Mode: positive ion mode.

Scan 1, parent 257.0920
78.0345, 53 <C5H4N+>
79.0423, 328 <C5H5N+•>
106.0291, 624 <C6H4NO+>
111.0318, 63
123.0554, 173 <C6H7N2O+>
134.9561, 80
150.9509, 48
178.9457, 44
196.9561, 49
211.0867, 47 <C13H11N2O+>
222.0544, 70 <C14H8NO2+>
239.0813, 999 <C14H11N2O2+>
257.0919, 275 <precursor>
Interpretation: Likely formula C14H12N2O3 ([M+H]+, ion C14H13N2O3+). RT = 1.4 min

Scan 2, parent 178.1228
58.0661, 190 <C3H8N+>
91.0549, 147 <C7H7+>
119.0495, 517 <C8H7O+>
129.9525, 32
178.1227, 999 <precursor>
Interpretation: Ion formula C11H16NO+; adduct and structure open. Likely class: Benzene and substituted derivatives. RT = 0.1 min.
Possible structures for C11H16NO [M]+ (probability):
(3-formylphenyl)methyl-trimethylazanium, C[N+](C)(C)Cc1cccc(C=O)c1 0.34
(2-formylphenyl)methyl-trimethylazanium, C[N+](C)(C)Cc1ccccc1C=O 0.27
trimethyl(phenacyl)azanium, C[N+](C)(C)CC(=O)c1ccccc1 0.16
(4-formylphenyl)methyl-trimethylazanium, C[N+](C)(C)Cc1ccc(C=O)cc1 0.04
other 0.19

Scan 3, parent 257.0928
105.0454, 479 <C6H5N2+>
106.0294, 251 <C6H4NO+>
123.0558, 696 <C6H7N2O+>
124.0397, 999 <C6H6NO2+>
134.9565, 275
150.9513, 141
152.9669, 92
178.9462, 177
196.9568, 218
239.0820, 342 <C14H11N2O2+>
257.0924, 370 <precursor>
Interpretation: Ion formula C14H13N2O3+; adduct and structure open. RT = 1.5 min

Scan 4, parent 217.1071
55.0552, 98 <C4H7+>
83.0499, 274 <C5H7O+>
89.0603, 170 <C4H9O2+>
101.0602, 208 <C5H9O2+>
111.0444, 888 <C6H7O2+>
127.0757, 71 <C7H11O2+>
129.0548, 127 <C6H9O3+>
155.0703, 999 <C8H11O3+>
157.0111, 166
173.0809, 992 <C8H13O4+>
199.0961, 81 <C10H15O4+>
217.1070, 761 <precursor>
Interpretation: Ion formula C10H17O5+; adduct and structure open. RT = 1.5 min

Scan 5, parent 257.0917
105.0449, 458 <C6H5N2+>
106.0289, 108 <C6H4NO+>
123.0553, 630 <C6H7N2O+>
124.0392, 999 <C6H6NO2+>
134.9560, 94
150.9508, 59
178.9455, 69
196.9561, 92
239.0808, 315 <C14H11N2O2+>
257.0914, 361 <precursor>
Interpretation: Ion formula C14H13N2O3+; adduct and structure open. RT = 1.5 min

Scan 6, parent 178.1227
58.0661, 198 <C3H8N+>
91.0548, 186 <C7H7+>
119.0494, 565 <C8H7O+>
178.1226, 999 <precursor>
Interpretation: Ion formula C11H16NO+; adduct and structure open. Likely class: Benzene and substituted derivatives. RT = 0.1 min.
Possible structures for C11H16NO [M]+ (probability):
(3-formylphenyl)methyl-trimethylazanium, C[N+](C)(C)Cc1cccc(C=O)c1 0.34
(2-formylphenyl)methyl-trimethylazanium, C[N+](C)(C)Cc1ccccc1C=O 0.27
trimethyl(phenacyl)azanium, C[N+](C)(C)CC(=O)c1ccccc1 0.16
(4-formylphenyl)methyl-trimethylazanium, C[N+](C)(C)Cc1ccc(C=O)cc1 0.04
other 0.19

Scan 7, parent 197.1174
91.0545, 39 <C7H7+>
93.0704, 133 <C7H9+>
105.0702, 91 <C8H9+>
107.0858, 398 <C8H11+>
119.0856, 43 <C9H11+>
133.1011, 477 <C10H13+>
135.1168, 526 <C10H15+>
151.1119, 40 <C10H15O+>
161.0959, 264 <C11H13O+>
179.1064, 967 <C11H15O2+>
197.1171, 999 <precursor>
Interpretation: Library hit: Loliolide; C11H16O3; [M+H]+; CC1(C)CC(O)CC2(C)OC(=O)C=C12. Regioisomers cannot be ruled out by MS2. Belongs to Organoheterocyclic compounds / Benzofurans. RT = 1.6 min

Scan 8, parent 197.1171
91.0546, 56 <C7H7+>
93.0703, 138 <C7H9+>
95.0495, 42 <C6H7O+>
105.0702, 79 <C8H9+>
107.0858, 421 <C8H11+>
133.1011, 414 <C10H13+>
135.1167, 532 <C10H15+>
151.1116, 55 <C10H15O+>
161.0960, 287 <C11H13O+>
179.1064, 999 <C11H15O2+>
197.1169, 812 <precursor>
Interpretation: [M+H]+ of Loliolide (C11H16O3); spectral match. CC1(C)CC(O)CC2(C)OC(=O)C=C12. Belongs to Organoheterocyclic compounds > Benzofurans. RT = 1.5 min

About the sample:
Species: Limonia acidissima
Mass spectrometer: Q Exactive
Method: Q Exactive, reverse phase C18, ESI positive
Material: leaves
Extract: ethyl acetate (100%)
Dataset: sdiv ecometabolomics toydataset
Keywords: ecometabolomics
